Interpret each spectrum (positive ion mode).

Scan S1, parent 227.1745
strong (>30%): 227.1744 [C12H23N2O2+ precursor]
medium (5-30%): 100.1110 [C6H14N+] 209.1640 [C12H21N2O+ (loss of H2O)]
weak (<5%): 83.0851 [C6H11+] 101.1131 210.1676
Composition C12H23N2O2+; not identified further. Estimated probability 1.00. tR 2.4 min.

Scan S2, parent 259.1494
strong (>30%): 151.0697 165.0867 [C6H9N6+ (loss of C3H10O3)] 195.0968 [C7H11N6O+ (loss of C2H8O2)] 227.1228 [C8H15N6O2+ (loss of CH4O)]
medium (5-30%): 151.0948 152.0688 153.0892 164.0751 193.9664 196.0975 197.1104 228.1286
weak (<5%): 147.0456
C9H19N6O3+; most likely C9H18N6O3 as [M+H]+. No structure assigned. Estimated probability 0.93. tR 2.7 min.
Ranked candidates for C9H18N6O3 [M+H]+: COCNc1nc(NCOC)nc(NCOC)n1, p=0.45; COCNc1nc(N)nc(N(COC)COC)n1, p=0.24; other, p=0.31

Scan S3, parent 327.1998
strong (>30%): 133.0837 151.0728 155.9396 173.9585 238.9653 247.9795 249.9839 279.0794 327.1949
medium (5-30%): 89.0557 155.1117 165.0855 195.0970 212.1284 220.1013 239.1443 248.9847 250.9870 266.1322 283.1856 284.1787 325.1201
Not annotated. tR 3.2 min.

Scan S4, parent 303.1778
strong (>30%): 165.0864 195.0986 [C9H13N3O2+•] 271.1503 [C10H19N6O3+ (loss of CH4O)]
medium (5-30%): 166.0886 241.1429 253.1036 272.1554 289.1570
weak (<5%): 163.0718 [C6H7N6+] 231.0486 243.0330 301.2227
Composition C11H23N6O4+; not identified further. Estimated probability 0.90. tR 3.5 min.

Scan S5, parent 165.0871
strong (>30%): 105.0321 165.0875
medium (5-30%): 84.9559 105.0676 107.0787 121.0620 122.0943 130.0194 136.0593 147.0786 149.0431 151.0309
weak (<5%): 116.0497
No confident match or formula. tR 3.7 min.

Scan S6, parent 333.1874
strong (>30%): 163.0731 [C8H9N3O+•] 225.1073
medium (5-30%): 101.0640 149.0545 [C4H9N2O4+] 158.1001 164.0764 165.0888 [C8H11N3O+•] 177.0854 [C6H13N2O4+] 195.0974 218.1279 223.1574 226.1102 229.1502 239.1237 [C9H15N6O2+ (loss of C3H10O3)] 240.9579 271.1512 301.1560 302.1618 315.2068 319.1659 331.1321
weak (<5%): 272.1498
C12H25N6O5+; most likely C12H24N6O5 as [M+H]+. No structure assigned. Estimated probability 0.91. tR 3.9 min.
Ranked candidates for C12H24N6O5 [M+H]+: COCN(COC)c1nc(NCO)nc(N(COC)COC)n1, p=0.47; COCNc1nc(N(CO)COC)nc(N(COC)COC)n1, p=0.30; other, p=0.23

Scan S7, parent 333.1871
strong (>30%): 163.0707 225.1085 [C10H15N3O3+•] 301.1619
medium (5-30%): 164.0682 165.0905 177.0860 [C6H13N2O4+] 195.0984 [C9H13N3O2+•] 207.0993 239.1231 [C9H15N6O2+ (loss of C3H10O3)] 271.1513 302.1673
weak (<5%): 226.1116
C12H25N6O5+; most likely C12H24N6O5 as [M+H]+. No structure assigned. Estimated probability 0.94. tR 4.0 min.
Ranked candidates for C12H24N6O5 [M+H]+: COCN(COC)c1nc(NCO)nc(N(COC)COC)n1, p=0.47; COCNc1nc(N(CO)COC)nc(N(COC)COC)n1, p=0.30; other, p=0.23

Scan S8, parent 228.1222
strong (>30%): 149.0587 [C9H9O2+ (loss of C2H9NO2)] 211.0952 [C11H15O4+ (loss of NH3)]
medium (5-30%): 79.0552 83.0736 95.0754 105.0318 [C7H5O+] 109.0606 133.0973 146.9619 150.0570 167.0639 169.0772 175.0768 175.1122 178.0701 184.8797 185.0647 186.1508 187.0792 195.1332 212.1029 228.1227 [C11H18NO4+ precursor]
Composition C11H18NO4+; not identified further. Estimated probability 0.95. tR 4.4 min.

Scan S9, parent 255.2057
strong (>30%): 196.1689 [C12H22NO+ (loss of C2H5NO)] 213.1989 238.1784 [C14H24NO2+ (loss of NH3)] 255.2074 [C14H27N2O2+ precursor]
medium (5-30%): 105.0704 107.0865 110.9737 114.0879 141.0903 [C8H13O2+] 168.1730 [C11H22N+ (loss of C3H5NO2)] 177.1208 181.0957 194.1899 [C13H24N+ (loss of CH3NO2)] 197.1740 207.1237 210.1488 211.0147 213.1197 223.0949 236.1564 237.1912 238.0293
Composition C14H27N2O2+; not identified further. Estimated probability 0.91. tR 4.7 min.

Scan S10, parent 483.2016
strong (>30%): 130.0846 [C6H12NO2+] 311.1169 [C21H15N2O+] 354.1223 483.1999 [C28H27N4O4+ precursor]
medium (5-30%): 88.0735 312.1203 355.1264
weak (<5%): 282.1144
Formula C28H26N4O4, ion [M+H]+. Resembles 7-Hydroxystaurosporine (C1(OC)C(NC)CC2OC1(C)n1c3ccccc3c3c4c(c5c6ccccc6n2c5c31)C(=O)NC4O) but not peak for peak; possibly an isomer. Class: Organoheterocyclic compounds / Indoles and derivatives. tR 5.2 min.

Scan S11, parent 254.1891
strong (>30%): 222.1394 [C17H18+•] 237.1624 [C18H21+ (loss of NH3)] 254.1898 [C18H24N+ precursor]
medium (5-30%): 192.0915 195.1148 [C15H15+ (loss of C3H9N)] 197.1314 [C15H17+ (loss of C3H7N)] 207.1154 208.1216 223.1411
weak (<5%): 163.0728 167.0813 182.1066 191.0855 193.1003 194.1066 196.1192 209.1276 238.1659
Composition C18H24N+; not identified further. Likely class: Benzene and substituted derivatives. Estimated probability 0.98. tR 5.4 min.

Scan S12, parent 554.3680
strong (>30%): 158.1161 [C8H16NO2+] 554.3680
medium (5-30%): 116.1063 [C6H14NO+] 159.1201
Composition C30H52NO8+; not identified further. Likely class: Organooxygen compounds. Estimated probability 0.98. tR 5.6 min.

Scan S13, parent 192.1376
strong (>30%): 119.0484 [C8H7O+ (loss of C4H11N)] 192.1364 [C12H18NO+ precursor]
medium (5-30%): 124.0910
weak (<5%): 79.0442 100.0750 [C5H10NO+ (loss of C7H8)] 118.0632 135.0435 151.0748 176.0955 180.0687
Composition C12H18NO+; not identified further. Likely class: Benzene and substituted derivatives. Estimated probability 1.00. tR 5.6 min.

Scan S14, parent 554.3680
strong (>30%): 158.1162 [C8H16NO2+] 554.3669 [C30H52NO8+ precursor]
medium (5-30%): 159.1194
weak (<5%): 99.0429 [C5H7O2+] 116.0685 116.1059 [C6H14NO+]
Composition C30H52NO8+; not identified further. Likely class: Organooxygen compounds. Estimated probability 0.98. tR 5.7 min.

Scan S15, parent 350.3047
strong (>30%): 350.3044 [C22H40NO2+ precursor]
medium (5-30%): 195.1210 222.2209 [C15H28N+]
weak (<5%): 83.0841 [C6H11+] 89.0573 111.0802 [C7H11O+] 121.0978 133.0831 135.1130 136.1064 137.1321 [C10H17+] 149.1288 155.1421 [C10H19O+] 177.1106 194.1883 [C13H24N+] 205.1957 220.2053 [C15H26N+] 221.2138 223.2233 289.2428 333.2630 348.2938
Composition C22H40NO2+; not identified further. Estimated probability 0.97. tR 5.8 min.

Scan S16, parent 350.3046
strong (>30%): 350.3039 [C22H40NO2+ precursor]
medium (5-30%): 222.2197 [C15H28N+]
weak (<5%): 81.0686 [C6H9+] 83.0853 [C6H11+] 85.0632 [C5H9O+] 89.0597 95.0846 [C7H11+] 119.0852 [C9H11+] 121.1029 135.1138 136.1111 [C9H14N+] 149.1332 155.1404 194.1875 195.1227 221.2122 223.2254 271.2043 328.9926 333.2561 340.2136 348.2933
Composition C22H40NO2+; not identified further. Estimated probability 0.97. tR 5.8 min.

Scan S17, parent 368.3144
strong (>30%): 368.3145 [C22H42NO3+ precursor]
medium (5-30%): 81.0695 [C6H9+] 84.0786 95.0837 109.0983 135.1157 [C10H15+] 291.2663 [C20H35O+ (loss of C2H7NO2)] 308.2940 [C20H38NO+ (loss of C2H4O2)] 309.2987 351.2881 [C22H39O3+ (loss of NH3)] 366.2993
weak (<5%): 85.0632 107.0848 [C8H11+] 121.0988 123.1161 [C9H15+] 137.1307 [C10H17+] 149.1304 163.1496 191.1834 285.1437 292.2752 331.1972
Composition C22H42NO3+; not identified further. Estimated probability 0.97. tR 6.4 min.
Ranked candidates for C22H41NO3 [M+H]+: 3-O-acetylspectaline, CC(=O)CCCCCCCCCCCCC1CCC(OC(C)=O)C(C)N1, p=0.20; 2-[[(Z)-octadec-9-enoyl]amino]ethyl acetate, CCCCCCCCC=CCCCCCCCC(=O)NCCOC(C)=O, p=0.10; other, p=0.70

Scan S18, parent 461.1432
strong (>30%): 193.0482 [C10H9O4+] 207.0644 [C11H11O4+] 237.0755
medium (5-30%): 149.0221 [C8H5O3+] 163.0373 [C9H7O3+] 208.0681 238.0737 385.0874 [C20H17O8+ (loss of C3H8O2)] 417.1199 429.1177 443.1350 459.2770
weak (<5%): 223.0580 [C11H11O5+] 223.1685 418.1163 444.1386
C23H25O10+; most likely C23H24O10 as [M+H]+. No structure assigned. Likely class: Carboxylic acids and derivatives. Estimated probability 0.97. tR 6.4 min.
Ranked candidates for C23H24O10 [M+H]+: COC(=O)c1ccc(C(=O)OCCOCCOC(=O)c2ccc(C(=O)OCCO)cc2)cc1 (in silico), p=0.12; COCCOC(=O)c1ccc(C(=O)OCCOC(=O)c2ccc(C(=O)OCCO)cc2)cc1, p=0.04; other, p=0.84

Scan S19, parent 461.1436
strong (>30%): 163.0369 [C9H7O3+] 193.0482 [C10H9O4+] 207.0630 [C11H11O4+] 237.0746 [C12H13O5+] 417.1198
medium (5-30%): 149.0213 [C8H5O3+] 208.0671 238.0766 247.0890 281.1044 385.0966 399.1025 429.1148 [C22H21O9+ (loss of CH4O)] 443.1311 [C23H23O9+ (loss of H2O)] 444.1397
weak (<5%): 194.0532
C23H25O10+; most likely C23H24O10 as [M+H]+. No structure assigned. Likely class: Carboxylic acids and derivatives. Estimated probability 0.99. tR 6.4 min.
Ranked candidates for C23H24O10 [M+H]+: COC(=O)c1ccc(C(=O)OCCOCCOC(=O)c2ccc(C(=O)OCCO)cc2)cc1 (in silico), p=0.12; COCCOC(=O)c1ccc(C(=O)OCCOC(=O)c2ccc(C(=O)OCCO)cc2)cc1, p=0.04; other, p=0.84

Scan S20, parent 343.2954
strong (>30%): 240.2313 [C15H30NO+]
medium (5-30%): 241.2348 343.2927 [C19H39N2O3+ precursor]
Composition C19H39N2O3+; not identified further. Likely class: Carboxylic acids and derivatives. Estimated probability 1.00. tR 6.5 min.

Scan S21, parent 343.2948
strong (>30%): 240.2310 [C15H30NO+]
medium (5-30%): 241.2344 343.2943 [C19H39N2O3+ precursor]
Composition C19H39N2O3+; not identified further. Likely class: Carboxylic acids and derivatives. Estimated probability 1.00. tR 6.5 min.

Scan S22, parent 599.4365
strong (>30%): 117.0895 [C6H13O2+] 175.1318 [C9H19O3+] 233.1732 [C12H25O4+] 599.4348 [C30H63O11+ precursor]
medium (5-30%): 118.0920 176.1373 234.1770 291.2160 349.2541 367.2693 407.2987 [C21H43O7+] 425.3140
weak (<5%): 115.0752 [C6H11O2+]
[M+H]+ of C30H62O11: PPG (10), CC(O)COC(C)COC(C)COC(C)COC(C)COC(C)COC(C)COC(C)COC(C)COC(C)CO, or an isomer much like it. Likely class: Organooxygen compounds. Estimated probability 0.95. tR 6.8 min.
Ranked candidates for C30H62O11 [M+H]+: PPG (10), CC(O)COC(C)COC(C)COC(C)COC(C)COC(C)COC(C)COC(C)COC(C)COC(C)CO, p=0.43; CC(O)COC(C)COC(C)COC(C)COC(C)COCC(C)OCC(C)OCC(C)OCC(C)OCC(C)O, p=0.13; other, p=0.44

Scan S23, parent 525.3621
strong (>30%): 101.0581 [C5H9O2+]
medium (5-30%): 102.0625 103.0774 117.0904 [C6H13O2+] 121.0599 131.0712 133.0589 150.0257 159.1002 [C8H15O3+] 196.1527 217.1386 275.1804
weak (<5%): 157.1039 182.0932 193.0831 233.1651 262.2181 298.2261 299.1315 [C11H23O9+] 334.2264 387.2753 517.4099
Composition C26H53O10+; not identified further. Estimated probability 0.98. tR 6.9 min.

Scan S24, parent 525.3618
strong (>30%): 101.0585 [C5H9O2+]
medium (5-30%): 87.0409 132.1053 159.0983 173.1003 175.1295 184.1674 217.1414 [C11H21O4+] 219.1147 [C17H15+] 253.0727 275.1783 [C21H23+] 320.1184 344.1644 361.2448 407.3445 494.2290 496.7256 497.2653 514.2246 522.4498 523.2577 523.3729
Composition C26H53O10+; not identified further. Estimated probability 0.95. tR 7.0 min.
Ranked candidates for C26H52O10 [M+H]+: CC(=O)OCCCOCCCOCCCOCCCOCCCOCCCOCCCOCCCO, p=0.13; other, p=0.87

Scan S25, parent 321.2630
strong (>30%): 195.1213 [C8H19O5+]
medium (5-30%): 89.0578 133.0844 196.1255 321.2630 [C17H37O5+ precursor]
weak (<5%): 85.1004 [C6H13+] 177.1111
C17H37O5+; most likely C17H36O5 as [M+H]+. No structure assigned. Likely class: Organooxygen compounds. Estimated probability 0.99. tR 7.4 min.
Ranked candidates for C17H36O5 [M+H]+: 2-[2-[2-(2-nonoxyethoxy)ethoxy]ethoxy]ethanol, CCCCCCCCCOCCOCCOCCOCCO, p=0.30; 2-[2-[2-[2-(2-methyloctoxy)ethoxy]ethoxy]ethoxy]ethanol, CCCCCCC(C)COCCOCCOCCOCCO, p=0.04; other, p=0.66

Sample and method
Study organism: Sediment community
Acquired on: maXis
Method: maXis
Material: sediment extract
Dataset: Standards and Controls Relating to Belizean Sediment Metabolome Analysis
